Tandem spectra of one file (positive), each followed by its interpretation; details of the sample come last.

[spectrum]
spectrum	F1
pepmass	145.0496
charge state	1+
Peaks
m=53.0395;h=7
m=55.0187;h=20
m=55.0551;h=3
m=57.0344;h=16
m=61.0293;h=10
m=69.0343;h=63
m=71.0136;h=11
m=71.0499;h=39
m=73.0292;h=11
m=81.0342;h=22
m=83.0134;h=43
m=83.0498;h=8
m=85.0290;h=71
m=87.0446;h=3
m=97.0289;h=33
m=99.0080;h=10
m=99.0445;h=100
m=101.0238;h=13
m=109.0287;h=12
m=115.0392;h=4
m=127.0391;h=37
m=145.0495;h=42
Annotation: Level 3: related to the [M+H-H2O]+ ion of Monomethyl glutaric acid, COC(=O)CCCC(=O)O, with +O (+15.9949 Da). Ion formula C6H9O4+. Likely change: an extra oxygen (hydroxylated or oxidized form). The link is tentative. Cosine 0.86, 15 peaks. Eluted at 1 s.
Peak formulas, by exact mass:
- 145.0495 C6H9O4+ precursor
- 127.0391 C6H7O3+ loss of H2O
- 115.0392 C5H7O3+ loss of CH2O
- 101.0238 C4H5O3+ loss of C2H4O
- 99.0445 C5H7O2+ loss of CH2O2
- 97.0289 C5H5O2+ loss of CH4O2
- 87.0446 C4H7O2+ loss of C2H2O2
- 85.0290 C4H5O2+ loss of C2H4O2
- 83.0498 C5H7O+ loss of CH2O3
- 81.0342 C5H5O+ loss of CH2O2 + H2O
- 73.0292 C3H5O2+ loss of C3H4O2
- 71.0499 C4H7O+ loss of C2H2O3
- 71.0136 C3H3O2+ loss of C3H6O2
- 69.0343 C4H5O+ loss of C2H4O3
- 61.0293 C2H5O2+ loss of C4H4O2
- 57.0344 C3H5O+ loss of C3H4O3
- 55.0551 C4H7+ loss of C2H2O4
- 55.0187 C3H3O+ loss of C3H6O3
- 53.0395 C4H5+ loss of C2H4O4

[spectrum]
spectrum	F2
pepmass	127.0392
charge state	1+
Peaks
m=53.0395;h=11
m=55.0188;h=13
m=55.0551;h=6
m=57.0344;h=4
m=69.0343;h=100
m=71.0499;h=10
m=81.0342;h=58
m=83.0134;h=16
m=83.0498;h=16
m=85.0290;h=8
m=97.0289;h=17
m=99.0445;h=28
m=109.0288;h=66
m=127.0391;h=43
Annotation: Ion formula C6H7O3+; adduct and structure open. Eluted at 2 s.
Peak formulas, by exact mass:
- 127.0391 C6H7O3+ precursor
- 109.0288 C6H5O2+ loss of H2O
- 99.0445 C5H7O2+ loss of CO
- 97.0289 C5H5O2+ loss of CH2O
- 85.0290 C4H5O2+ loss of C2H2O
- 83.0498 C5H7O+ loss of CO2
- 83.0134 C4H3O2+ loss of C2H4O
- 81.0342 C5H5O+ loss of CH2O2
- 71.0499 C4H7O+ loss of C2O2
- 69.0343 C4H5O+ loss of C2H2O2
- 55.0551 C4H7+ loss of C2O3
- 55.0188 C3H3O+ loss of C3H4O2
- 53.0395 C4H5+ loss of C2H2O3

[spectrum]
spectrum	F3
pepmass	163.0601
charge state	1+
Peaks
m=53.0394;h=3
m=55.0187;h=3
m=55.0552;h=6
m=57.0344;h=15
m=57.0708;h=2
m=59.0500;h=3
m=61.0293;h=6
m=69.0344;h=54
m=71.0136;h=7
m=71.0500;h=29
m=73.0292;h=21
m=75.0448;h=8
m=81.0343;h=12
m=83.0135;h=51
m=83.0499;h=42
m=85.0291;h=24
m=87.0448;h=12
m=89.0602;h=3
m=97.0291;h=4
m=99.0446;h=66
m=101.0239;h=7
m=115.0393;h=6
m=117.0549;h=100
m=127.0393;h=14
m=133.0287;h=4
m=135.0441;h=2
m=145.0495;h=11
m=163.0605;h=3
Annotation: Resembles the [M+H-H2O]+ spectrum of Mannitol (OCC(O)C(O)C(O)C(O)CO, m/z 165.0757); the precursor differs by -H2. Ion formula C6H11O5+. The scaffold is a hypothesis. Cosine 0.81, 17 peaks. Eluted at 2 s.
Peak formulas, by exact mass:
- 163.0605 C6H11O5+ precursor
- 145.0495 C6H9O4+ loss of H2O
- 127.0393 C6H7O3+ loss of 2 H2O
- 117.0549 C5H9O3+ loss of CH2O2
- 115.0393 C5H7O3+ loss of CH4O2
- 101.0239 C4H5O3+ loss of C2H6O2
- 99.0446 C5H7O2+ loss of CH2O2 + H2O
- 97.0291 C5H5O2+ loss of CH6O3
- 87.0448 C4H7O2+ loss of C2H4O3
- 85.0291 C4H5O2+ loss of C2H6O3
- 83.0499 C5H7O+ loss of CH4O4
- 83.0135 C4H3O2+ loss of C2H8O3
- 81.0343 C5H5O+ loss of CH6O4
- 75.0448 C3H7O2+ loss of C3H4O3
- 73.0292 C3H5O2+ loss of C3H6O3
- 71.0500 C4H7O+ loss of C2H4O4
- 71.0136 C3H3O2+ loss of C3H8O3
- 69.0344 C4H5O+ loss of C2H6O4
- 61.0293 C2H5O2+ loss of C4H6O3
- 59.0500 C3H7O+ loss of C3H4O4
- 57.0344 C3H5O+ loss of C3H6O4
- 55.0187 C3H3O+ loss of C3H8O4

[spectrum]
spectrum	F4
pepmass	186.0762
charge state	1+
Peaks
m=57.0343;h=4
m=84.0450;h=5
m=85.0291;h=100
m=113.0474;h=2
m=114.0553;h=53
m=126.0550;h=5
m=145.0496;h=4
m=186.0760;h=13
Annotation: Ion formula C8H12NO4+; adduct and structure open. Eluted at 2 s.
Peak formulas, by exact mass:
- 186.0760 C8H12NO4+ precursor
- 126.0550 C6H8NO2+ loss of C2H4O2
- 114.0553 C5H8NO2+ loss of C3H4O2
- 85.0291 C4H5O2+ loss of C4H7NO2
- 84.0450 C4H6NO+ loss of C4H6O3

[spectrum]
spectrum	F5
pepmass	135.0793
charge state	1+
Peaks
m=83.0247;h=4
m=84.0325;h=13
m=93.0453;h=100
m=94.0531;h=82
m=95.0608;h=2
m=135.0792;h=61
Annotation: Unknown. Eluted at 9 s.

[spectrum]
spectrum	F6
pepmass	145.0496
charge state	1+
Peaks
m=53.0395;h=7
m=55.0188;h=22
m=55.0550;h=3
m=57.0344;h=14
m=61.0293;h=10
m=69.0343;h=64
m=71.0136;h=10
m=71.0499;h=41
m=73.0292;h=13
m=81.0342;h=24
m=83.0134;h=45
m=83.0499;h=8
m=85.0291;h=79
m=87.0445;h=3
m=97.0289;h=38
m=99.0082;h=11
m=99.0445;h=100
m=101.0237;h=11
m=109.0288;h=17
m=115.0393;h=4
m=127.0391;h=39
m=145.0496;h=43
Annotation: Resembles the [M+H-H2O]+ spectrum of Monomethyl glutaric acid (COC(=O)CCCC(=O)O, m/z 129.0546); the precursor differs by +O. That gives C6H9O4+. Reads as an extra oxygen (hydroxylated or oxidized form). The link is tentative. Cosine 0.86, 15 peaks. Eluted at 9 s.
Peak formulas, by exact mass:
- 145.0496 C6H9O4+ precursor
- 127.0391 C6H7O3+ loss of H2O
- 115.0393 C5H7O3+ loss of CH2O
- 101.0237 C4H5O3+ loss of C2H4O
- 99.0445 C5H7O2+ loss of CH2O2
- 97.0289 C5H5O2+ loss of CH4O2
- 87.0445 C4H7O2+ loss of C2H2O2
- 85.0291 C4H5O2+ loss of C2H4O2
- 83.0499 C5H7O+ loss of CH2O3
- 81.0342 C5H5O+ loss of CH2O2 + H2O
- 73.0292 C3H5O2+ loss of C3H4O2
- 71.0499 C4H7O+ loss of C2H2O3
- 71.0136 C3H3O2+ loss of C3H6O2
- 69.0343 C4H5O+ loss of C2H4O3
- 61.0293 C2H5O2+ loss of C4H4O2
- 57.0344 C3H5O+ loss of C3H4O3
- 55.0550 C4H7+ loss of C2H2O4
- 55.0188 C3H3O+ loss of C3H6O3
- 53.0395 C4H5+ loss of C2H4O4

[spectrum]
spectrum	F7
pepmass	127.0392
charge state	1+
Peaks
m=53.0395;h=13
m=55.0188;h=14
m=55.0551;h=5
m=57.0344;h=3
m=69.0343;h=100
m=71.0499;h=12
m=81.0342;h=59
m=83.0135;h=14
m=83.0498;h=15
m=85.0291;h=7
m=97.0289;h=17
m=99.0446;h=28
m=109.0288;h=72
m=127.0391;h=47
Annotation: Ion formula C6H7O3+; adduct and structure open. Eluted at 9 s.
Peak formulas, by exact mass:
- 127.0391 C6H7O3+ precursor
- 109.0288 C6H5O2+ loss of H2O
- 99.0446 C5H7O2+ loss of CO
- 97.0289 C5H5O2+ loss of CH2O
- 85.0291 C4H5O2+ loss of C2H2O
- 83.0498 C5H7O+ loss of CO2
- 83.0135 C4H3O2+ loss of C2H4O
- 81.0342 C5H5O+ loss of CH2O2
- 71.0499 C4H7O+ loss of C2O2
- 69.0343 C4H5O+ loss of C2H2O2
- 55.0551 C4H7+ loss of C2O3
- 55.0188 C3H3O+ loss of C3H4O2
- 53.0395 C4H5+ loss of C2H2O3

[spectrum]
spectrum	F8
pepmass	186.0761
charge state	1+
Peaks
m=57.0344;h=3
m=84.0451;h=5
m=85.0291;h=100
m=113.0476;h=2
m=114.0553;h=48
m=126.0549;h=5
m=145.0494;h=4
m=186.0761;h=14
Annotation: Ion formula C8H12NO4+; adduct and structure open. Eluted at 10 s.
Peak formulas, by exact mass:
- 186.0761 C8H12NO4+ precursor
- 126.0549 C6H8NO2+ loss of C2H4O2
- 114.0553 C5H8NO2+ loss of C3H4O2
- 85.0291 C4H5O2+ loss of C4H7NO2
- 84.0451 C4H6NO+ loss of C4H6O3

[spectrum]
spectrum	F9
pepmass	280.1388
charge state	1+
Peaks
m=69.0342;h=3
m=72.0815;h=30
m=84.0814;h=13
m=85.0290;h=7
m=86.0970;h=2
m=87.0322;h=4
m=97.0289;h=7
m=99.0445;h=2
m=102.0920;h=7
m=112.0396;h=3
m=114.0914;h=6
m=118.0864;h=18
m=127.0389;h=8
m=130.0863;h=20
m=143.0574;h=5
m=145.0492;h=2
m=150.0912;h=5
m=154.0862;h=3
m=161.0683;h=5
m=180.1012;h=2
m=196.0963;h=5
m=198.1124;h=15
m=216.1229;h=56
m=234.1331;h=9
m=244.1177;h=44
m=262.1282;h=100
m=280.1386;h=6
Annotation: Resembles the [M+H]+ spectrum of a known compound (CC(C)(C)C(N)C(=O)OCC(=O)C(O)C(O)C(O)CO, m/z 294.1547); the precursor differs by -CH2. So [M+H]+ of C11H21NO7. Reads as one CH2 fewer (demethylated form or lower homolog). The link is tentative. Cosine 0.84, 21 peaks. Eluted at 16 s.
Peak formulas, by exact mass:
- 280.1386 C11H22NO7+ precursor
- 262.1282 C11H20NO6+ loss of H2O
- 244.1177 C11H18NO5+ loss of 2 H2O
- 234.1331 C10H20NO5+ loss of CH2O2
- 216.1229 C10H18NO4+ loss of CH2O2 + H2O
- 198.1124 C10H16NO3+ loss of CH6O4
- 196.0963 C10H14NO3+ loss of CH8O4
- 154.0862 C8H12NO2+ loss of C3H10O5
- 150.0912 C9H12NO+ loss of C2H10O6
- 130.0863 C6H12NO2+ loss of C5H10O5
- 118.0864 C5H12NO2+ loss of C6H10O5
- 114.0914 C6H12NO+ loss of C5H10O6
- 102.0920 C5H12NO+ loss of C6H10O6
- 97.0289 C5H5O2+ loss of C6H17NO5
- 86.0970 C5H12N+ loss of C6H10O7
- 85.0290 C4H5O2+ loss of C7H17NO5
- 84.0814 C5H10N+ loss of C6H12O7
- 72.0815 C4H10N+

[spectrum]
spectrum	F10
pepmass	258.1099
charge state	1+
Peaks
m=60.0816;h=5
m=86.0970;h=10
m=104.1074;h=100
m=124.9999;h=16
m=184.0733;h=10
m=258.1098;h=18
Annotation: Putatively Glycero-3-phosphocholine (C8H21NO6P, [M]+): C[N+](C)(C)CCOP(=O)(O)OCC(O)CO. Compound class: Lipids and lipid-like molecules > Glycerophospholipids. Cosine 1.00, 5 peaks. Eluted at 16 s.
Peak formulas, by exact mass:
- 258.1098 C8H21NO6P+ precursor
- 184.0733 C5H15NO4P+ loss of C3H6O2
- 124.9999 C2H6O4P+ loss of C6H15NO2
- 104.1074 C5H14NO+ loss of C3H7O5P
- 86.0970 C5H12N+ loss of C3H9O6P
- 60.0816 C3H10N+ loss of C5H11O6P

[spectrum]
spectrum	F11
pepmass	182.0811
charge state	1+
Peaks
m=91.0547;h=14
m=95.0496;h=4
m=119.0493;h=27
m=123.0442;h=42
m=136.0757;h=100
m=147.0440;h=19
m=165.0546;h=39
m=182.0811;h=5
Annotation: Ion formula C9H12NO3+; adduct and structure open. Likely class: Carboxylic acids and derivatives. Eluted at 16 s.
Peak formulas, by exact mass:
- 182.0811 C9H12NO3+ precursor
- 165.0546 C9H9O3+ loss of NH3
- 147.0440 C9H7O2+ loss of H2O + NH3
- 136.0757 C8H10NO+ loss of CH2O2
- 123.0442 C7H7O2+ loss of C2H5NO
- 119.0493 C8H7O+ loss of CH5NO2
- 95.0496 C6H7O+ loss of C3H5NO2
- 91.0547 C7H7+ loss of C2H5NO3

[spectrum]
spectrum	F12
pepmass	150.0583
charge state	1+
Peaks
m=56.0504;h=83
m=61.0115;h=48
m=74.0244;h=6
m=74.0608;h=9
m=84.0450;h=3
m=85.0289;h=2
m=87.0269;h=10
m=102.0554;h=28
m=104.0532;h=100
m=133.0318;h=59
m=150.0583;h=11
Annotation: [M+H]+, C5H11NO2S, CSCCC(N)C(=O)O, Methionine [level 2]. Compound class: Organic acids and derivatives > Carboxylic acids and derivatives. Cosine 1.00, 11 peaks. Eluted at 17 s.
Peak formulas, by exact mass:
- 150.0583 C5H12NO2S+ precursor
- 133.0318 C5H9O2S+ loss of NH3
- 104.0532 C4H10NS+ loss of CH2O2
- 102.0554 C4H8NO2+ loss of CH4S
- 87.0269 C4H7S+ loss of CH5NO2
- 85.0289 C4H5O2+ loss of CH7NS
- 84.0450 C4H6NO+ loss of CH6OS
- 74.0608 C3H8NO+ loss of C2H4OS
- 74.0244 C2H4NO2+ loss of C3H8S
- 61.0115 C2H5S+ loss of C3H7NO2
- 56.0504 C3H6N+ loss of C2H6O2S

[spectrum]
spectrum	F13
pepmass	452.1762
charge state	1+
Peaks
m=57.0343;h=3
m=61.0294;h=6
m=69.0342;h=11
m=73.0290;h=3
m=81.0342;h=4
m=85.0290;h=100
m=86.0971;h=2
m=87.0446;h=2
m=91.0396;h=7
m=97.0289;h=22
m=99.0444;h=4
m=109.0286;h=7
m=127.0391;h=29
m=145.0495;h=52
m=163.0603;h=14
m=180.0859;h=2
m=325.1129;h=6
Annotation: Likely formula C18H26O12 ([M+NH4]+, ion C18H30NO12+). Likely class: Organooxygen compounds. Eluted at 21 s.
Peak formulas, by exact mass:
- 325.1129 C12H21O10+ loss of C6H9NO2
- 163.0603 C6H11O5+
- 145.0495 C6H9O4+
- 127.0391 C6H7O3+
- 109.0286 C6H5O2+
- 99.0444 C5H7O2+
- 97.0289 C5H5O2+
- 91.0396 C3H7O3+
- 85.0290 C4H5O2+
- 81.0342 C5H5O+
- 69.0342 C4H5O+
- 61.0294 C2H5O2+
Candidates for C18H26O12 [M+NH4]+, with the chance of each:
- OCC1OC(OCC2OC(Oc3ccc(O)cc3)C(O)C(O)C2O)C(O)C(O)C1O 7%
- OCC1OC(OC2C(Oc3ccc(O)cc3)OC(CO)C(O)C2O)C(O)C(O)C1O 5%
- not listed 88%

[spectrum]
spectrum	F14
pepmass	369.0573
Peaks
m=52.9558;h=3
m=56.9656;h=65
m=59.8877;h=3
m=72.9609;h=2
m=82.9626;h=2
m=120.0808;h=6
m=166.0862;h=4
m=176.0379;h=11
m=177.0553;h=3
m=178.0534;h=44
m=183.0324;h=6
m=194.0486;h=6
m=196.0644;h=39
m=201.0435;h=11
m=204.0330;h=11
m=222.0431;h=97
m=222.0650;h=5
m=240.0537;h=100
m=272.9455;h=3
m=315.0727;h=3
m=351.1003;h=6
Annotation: Not annotated. Eluted at 33 s.

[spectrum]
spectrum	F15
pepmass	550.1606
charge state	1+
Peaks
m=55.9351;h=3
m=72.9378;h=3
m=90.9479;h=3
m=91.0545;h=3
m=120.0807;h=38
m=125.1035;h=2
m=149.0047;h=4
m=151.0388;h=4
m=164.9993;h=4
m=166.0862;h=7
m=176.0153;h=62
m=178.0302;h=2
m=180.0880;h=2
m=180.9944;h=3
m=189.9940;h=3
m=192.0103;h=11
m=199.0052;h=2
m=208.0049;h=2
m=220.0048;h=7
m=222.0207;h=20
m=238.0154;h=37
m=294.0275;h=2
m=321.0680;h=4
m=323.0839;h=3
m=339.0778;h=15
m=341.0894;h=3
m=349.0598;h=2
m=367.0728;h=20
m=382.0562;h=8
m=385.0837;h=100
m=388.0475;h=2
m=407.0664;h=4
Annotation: No confident match or formula. Eluted at 33 s.

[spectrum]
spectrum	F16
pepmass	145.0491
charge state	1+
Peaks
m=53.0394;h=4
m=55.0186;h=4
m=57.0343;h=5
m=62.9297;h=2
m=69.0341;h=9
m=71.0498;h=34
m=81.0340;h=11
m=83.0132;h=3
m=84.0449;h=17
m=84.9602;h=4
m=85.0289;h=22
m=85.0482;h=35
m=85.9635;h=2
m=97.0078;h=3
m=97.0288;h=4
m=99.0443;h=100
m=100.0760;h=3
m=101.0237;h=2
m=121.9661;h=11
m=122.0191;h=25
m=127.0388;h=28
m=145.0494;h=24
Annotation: Ion formula C6H9O4+; adduct and structure open. Eluted at 35 s.
Peak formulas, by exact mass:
- 145.0494 C6H9O4+ precursor
- 127.0388 C6H7O3+ loss of H2O
- 99.0443 C5H7O2+ loss of CH2O2
- 97.0288 C5H5O2+ loss of CH4O2
- 85.0289 C4H5O2+ loss of C2H4O2
- 81.0340 C5H5O+ loss of CH2O2 + H2O
- 71.0498 C4H7O+ loss of C2H2O3
- 69.0341 C4H5O+ loss of C2H4O3
- 57.0343 C3H5O+ loss of C3H4O3
- 55.0186 C3H3O+ loss of C3H6O3
- 53.0394 C4H5+ loss of C2H4O4

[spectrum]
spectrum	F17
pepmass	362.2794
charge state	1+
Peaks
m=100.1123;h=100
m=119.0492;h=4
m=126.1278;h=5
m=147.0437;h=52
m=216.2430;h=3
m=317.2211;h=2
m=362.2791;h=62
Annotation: Likely formula C21H35N3O2 ([M+H]+, ion C21H36N3O2+). Likely class: Cinnamic acids and derivatives. Eluted at 37 s.
Peak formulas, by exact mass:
- 362.2791 C21H36N3O2+ precursor
- 147.0437 C9H7O2+
- 126.1278 C8H16N+
- 100.1123 C6H14N+
Candidates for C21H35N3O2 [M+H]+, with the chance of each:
- CN(C)CCCCN(CCCCN(C)C)C(=O)C=Cc1ccc(O)cc1 (in silico) 23%
- not listed 77%

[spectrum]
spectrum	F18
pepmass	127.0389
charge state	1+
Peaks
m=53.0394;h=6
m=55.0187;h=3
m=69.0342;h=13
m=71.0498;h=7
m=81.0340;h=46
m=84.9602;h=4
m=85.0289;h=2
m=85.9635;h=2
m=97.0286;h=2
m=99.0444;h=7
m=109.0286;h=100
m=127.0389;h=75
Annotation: Ion formula C6H7O3+; adduct and structure open. Eluted at 38 s.
Peak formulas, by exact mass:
- 127.0389 C6H7O3+ precursor
- 109.0286 C6H5O2+ loss of H2O
- 99.0444 C5H7O2+ loss of CO
- 81.0340 C5H5O+ loss of CH2O2
- 71.0498 C4H7O+ loss of C2O2
- 69.0342 C4H5O+ loss of C2H2O2
- 53.0394 C4H5+ loss of C2H2O3

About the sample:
Species: Solanum tuberosum
Mass spectrometer: Orbitrap
Material: tuber skin (periderm)
Extract: methanol with 1% acetic acid
